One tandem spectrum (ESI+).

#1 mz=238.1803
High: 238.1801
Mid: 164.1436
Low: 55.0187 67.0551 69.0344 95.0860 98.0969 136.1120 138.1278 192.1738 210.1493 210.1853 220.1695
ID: C14H24NO2+; most likely C14H23NO2 as [M+H]+. No structure assigned. (p = 0.75). Collision energy 27.5.
Annotated peaks: 238.1801 = C14H24NO2+ (precursor); 210.1853 = C13H24NO+ (CO lost); 164.1436 = C11H18N+ (C3H6O2 lost); 138.1278 = C9H16N+ (C5H8O2 lost); 98.0969 = C6H12N+ (C8H12O2 lost)
Chance of each structure for C14H23NO2 [M+H]+: CC1CC(C2CCC3CCCCCN32)OC1=O, p=0.31; something else, p=0.69

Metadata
Study organism: Stemona japonica
Acquired on: Q Exactive
Data set: Reference metabolome of Stemona japonica, several tissues, redundant spectra removed
